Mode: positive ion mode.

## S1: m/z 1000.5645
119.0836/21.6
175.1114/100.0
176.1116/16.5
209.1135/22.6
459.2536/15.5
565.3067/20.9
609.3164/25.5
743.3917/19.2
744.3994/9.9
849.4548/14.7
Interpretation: Not annotated. Observed at 230 s.

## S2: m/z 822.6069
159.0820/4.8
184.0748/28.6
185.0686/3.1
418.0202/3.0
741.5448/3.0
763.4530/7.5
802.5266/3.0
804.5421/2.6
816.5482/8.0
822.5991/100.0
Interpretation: Composition C47H85NO8P+; not identified further. Observed at 368 s.
Peak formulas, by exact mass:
m/z 184.0748 C12H10NO+
m/z 185.0686 C8H11NO4+•
m/z 822.5991 precursor

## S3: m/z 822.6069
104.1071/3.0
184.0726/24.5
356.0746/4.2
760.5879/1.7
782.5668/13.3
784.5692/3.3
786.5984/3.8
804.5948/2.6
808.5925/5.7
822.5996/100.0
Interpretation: Composition C47H85NO8P+; not identified further. Observed at 390 s.
Peak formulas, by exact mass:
m/z 104.1071 C5H14NO+
m/z 184.0726 C5H15NO4P+
m/z 782.5668 C44H81NO8P+ (loss of C3H4)
m/z 822.5996 precursor

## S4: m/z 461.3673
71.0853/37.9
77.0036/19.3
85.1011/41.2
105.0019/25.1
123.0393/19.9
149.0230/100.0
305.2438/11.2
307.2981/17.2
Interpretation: Likely formula C29H48O4 ([M+H]+, ion C29H49O4+). Observed at 348 s.
Structure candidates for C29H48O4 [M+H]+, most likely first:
1-O-decyl 2-O-undecyl benzene-1,2-dicarboxylate, CCCCCCCCCCCOC(=O)c1ccccc1C(=O)OCCCCCCCCCC 0.29
CC(CCC(=O)OC(C)(C)C)C1CCC2C3CCC4CC(OC=O)CCC4(C)C3CCC12C 0.05
COC(=O)CCCCC(C)C1CCC2C3CCC4CC(OC(C)=O)CCC4(C)C3CCC12C 0.04
none of these 0.62
Peak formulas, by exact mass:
m/z 71.0853 C5H11+
m/z 85.1011 C6H13+
m/z 149.0230 C8H5O3+
m/z 307.2981 C21H39O+

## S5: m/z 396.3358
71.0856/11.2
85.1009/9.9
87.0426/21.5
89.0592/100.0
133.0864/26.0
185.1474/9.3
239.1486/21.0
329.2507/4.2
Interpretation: Likely formula C20H42O6 ([M+NH4]+, ion C20H46NO6+). Observed at 381 s.
Structure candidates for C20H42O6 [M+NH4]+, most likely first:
2-[2-[2-[2-(2-decoxyethoxy)ethoxy]ethoxy]ethoxy]ethanol, CCCCCCCCCCOCCOCCOCCOCCOCCO 0.52
CCCCC(C)CCCCOCCOCCOCCOCCOCCO 0.06
CCCCCCC(C)CCOCCOCCOCCOCCOCCO 0.05
CC(C)CCCCCCCOCCOCCOCCOCCOCCO 0.04
CCCCCC(C)CCCOCCOCCOCCOCCOCCO 0.04
none of these 0.29
Peak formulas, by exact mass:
m/z 71.0856 C5H11+
m/z 85.1009 C6H13+
m/z 89.0592 C4H9O2+
m/z 133.0864 C6H13O3+
m/z 239.1486 C10H23O6+

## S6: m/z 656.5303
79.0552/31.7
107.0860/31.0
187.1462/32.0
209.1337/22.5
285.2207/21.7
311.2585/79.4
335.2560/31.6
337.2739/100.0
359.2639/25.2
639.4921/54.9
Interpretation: Composition C41H70NO5+; not identified further. Observed at 385 s.
Peak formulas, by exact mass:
m/z 107.0860 C8H11+
m/z 209.1337 C16H17+
m/z 285.2207 C20H29O+
m/z 311.2585 C19H35O3+
m/z 335.2560 C21H35O3+
m/z 337.2739 C21H37O3+

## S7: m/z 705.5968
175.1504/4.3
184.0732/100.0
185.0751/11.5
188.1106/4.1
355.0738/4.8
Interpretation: Fragments are those of a sphingomyelin. Mass fits SM 34:0;O2, C39H81N2O6P, as [M+H]+. Observed at 383 s.
Peak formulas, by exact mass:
m/z 184.0732 C5H15NO4P+

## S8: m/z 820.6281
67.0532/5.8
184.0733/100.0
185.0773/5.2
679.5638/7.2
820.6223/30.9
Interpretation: Lipid: PC O-40:6 (C48H86NO7P, [M+H]+). Observed at 399 s.
Peak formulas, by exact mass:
m/z 67.0532 C5H7+
m/z 184.0733 C5H15NO4P+
m/z 820.6223 precursor

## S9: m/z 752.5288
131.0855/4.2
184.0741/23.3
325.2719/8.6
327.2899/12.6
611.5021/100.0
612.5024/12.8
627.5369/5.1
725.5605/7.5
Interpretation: Composition C42H75NO8P+; not identified further. Observed at 378 s.
Peak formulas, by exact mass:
m/z 131.0855 C10H11+
m/z 184.0741 C5H15NO4P+
m/z 325.2719 C20H37O3+
m/z 327.2899 C20H39O3+
m/z 611.5021 C40H67O4+
m/z 627.5369 C41H71O4+

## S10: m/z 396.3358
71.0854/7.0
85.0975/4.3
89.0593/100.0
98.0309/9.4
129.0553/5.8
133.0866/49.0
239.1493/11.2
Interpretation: Likely formula C20H42O6 ([M+NH4]+, ion C20H46NO6+). Observed at 400 s.
Structure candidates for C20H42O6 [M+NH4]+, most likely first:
2-[2-[2-[2-(2-decoxyethoxy)ethoxy]ethoxy]ethoxy]ethanol, CCCCCCCCCCOCCOCCOCCOCCOCCO 0.14
CCCCCCCCC(C)OCCOCCOCCOCCOCCO 0.13
CCCCCCC(C)CCOCCOCCOCCOCCOCCO 0.04
CCCCCCCC(CC)OCCOCCOCCOCCOCCO 0.03
none of these 0.66
Peak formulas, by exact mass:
m/z 71.0854 C5H11+
m/z 89.0593 C4H9O2+
m/z 129.0553 C6H9O3+
m/z 133.0866 C6H13O3+
m/z 239.1493 C10H23O6+

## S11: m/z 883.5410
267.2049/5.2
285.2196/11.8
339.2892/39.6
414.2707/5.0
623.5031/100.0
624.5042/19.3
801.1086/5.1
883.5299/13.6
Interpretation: Likely formula C47H79O13P ([M+H]+, ion C47H80O13P+). Observed at 326 s.
Peak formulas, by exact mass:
m/z 285.2196 C20H29O+
m/z 339.2892 C21H39O3+
m/z 883.5299 precursor

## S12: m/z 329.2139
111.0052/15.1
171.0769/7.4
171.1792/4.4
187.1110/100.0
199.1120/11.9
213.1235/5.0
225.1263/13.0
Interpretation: Composition C21H29O3+; not identified further. Observed at 196 s.
Peak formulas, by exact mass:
m/z 187.1110 C13H15O+
m/z 199.1120 C14H15O+
m/z 225.1263 C16H17O+

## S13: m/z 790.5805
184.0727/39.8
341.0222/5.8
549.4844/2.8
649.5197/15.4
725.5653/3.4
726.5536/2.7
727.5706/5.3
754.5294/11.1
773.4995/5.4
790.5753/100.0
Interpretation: Lipid: PC O-38:7 (C46H80NO7P, [M+H]+). Observed at 372 s.
Peak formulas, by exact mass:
m/z 184.0727 C5H15NO4P+
m/z 549.4844 C35H65O4+
m/z 754.5294 C46H75O6P+•
m/z 790.5753 precursor

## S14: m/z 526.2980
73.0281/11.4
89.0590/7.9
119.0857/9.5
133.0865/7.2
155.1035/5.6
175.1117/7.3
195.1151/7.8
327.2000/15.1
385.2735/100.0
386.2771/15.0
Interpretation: Lipid: LPE 22:6 (C27H44NO7P, [M+H]+). Observed at 199 s.
Peak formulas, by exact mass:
m/z 73.0281 C3H5O2+
m/z 119.0857 C9H11+
m/z 175.1117 C12H15O+
m/z 195.1151 C8H20O3P+
m/z 327.2000 C24H25N+•
m/z 385.2735 C25H37O3+

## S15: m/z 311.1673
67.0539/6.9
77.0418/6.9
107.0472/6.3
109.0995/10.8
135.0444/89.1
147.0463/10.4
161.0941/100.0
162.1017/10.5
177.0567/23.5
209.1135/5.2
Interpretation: Neutral formula C20H22O3 ([M+H]+); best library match Avobenzone, SMILES CC(C)(C)c1ccc(C(=O)CC(=O)c2ccc(OC)cc2)cc1. Observed at 222 s.
Peak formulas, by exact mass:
m/z 135.0444 C8H7O2+ methylenedioxybenzyl or methoxybenzoyl

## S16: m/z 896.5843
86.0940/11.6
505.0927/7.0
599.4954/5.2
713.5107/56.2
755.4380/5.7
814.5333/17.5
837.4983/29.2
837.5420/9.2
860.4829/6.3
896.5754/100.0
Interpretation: Lipid PC 42:8;O (C50H84NO9P, [M+Na]+); chains and positions are not fixed. Observed at 365 s.
Peak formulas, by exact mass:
m/z 837.4983 C47H75NaO9P+ (loss of C3H9N)
m/z 896.5754 precursor

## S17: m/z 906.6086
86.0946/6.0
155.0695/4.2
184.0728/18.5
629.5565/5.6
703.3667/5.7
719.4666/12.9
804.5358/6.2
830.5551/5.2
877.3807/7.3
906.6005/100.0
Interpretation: [M+H]+ of PC 46:12, C54H84NO8P (rule-based lipid annotation). Observed at 367 s.
Peak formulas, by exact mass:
m/z 155.0695 C8H11O3+
m/z 184.0728 C5H15NO4P+
m/z 906.6005 precursor

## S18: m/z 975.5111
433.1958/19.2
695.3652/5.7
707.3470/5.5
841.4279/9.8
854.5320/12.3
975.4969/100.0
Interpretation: Unassigned. Observed at 246 s.

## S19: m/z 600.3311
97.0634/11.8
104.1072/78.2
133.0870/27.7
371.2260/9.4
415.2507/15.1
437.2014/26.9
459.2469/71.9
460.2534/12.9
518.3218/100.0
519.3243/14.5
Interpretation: Unassigned. Observed at 219 s.

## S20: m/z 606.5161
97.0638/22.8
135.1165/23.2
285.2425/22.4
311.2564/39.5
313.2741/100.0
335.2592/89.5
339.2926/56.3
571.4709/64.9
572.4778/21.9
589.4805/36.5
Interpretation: Fragments are those of a diacylglycerol. Mass fits DG 34:4, C37H64O5, as [M+NH4]+. Observed at 387 s.
Peak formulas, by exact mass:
m/z 97.0638 C6H9O+
m/z 135.1165 C10H15+
m/z 285.2425 C17H33O3+
m/z 311.2564 C19H35O3+
m/z 313.2741 C19H37O3+
m/z 335.2592 C21H35O3+
m/z 571.4709 C37H63O4+ (loss of H2O + NH3)
m/z 572.4778 C37H64O4+•
m/z 589.4805 C37H65O5+ (loss of NH3)

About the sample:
MS platform: 6560 Q-TOF LC/MS
Study design: Untargeted LC-HRMS lipidomics platform applied to zebrafish liver tissue.
Run type: pooled QC
Title: Lipidomics of zebrafish liver tissues
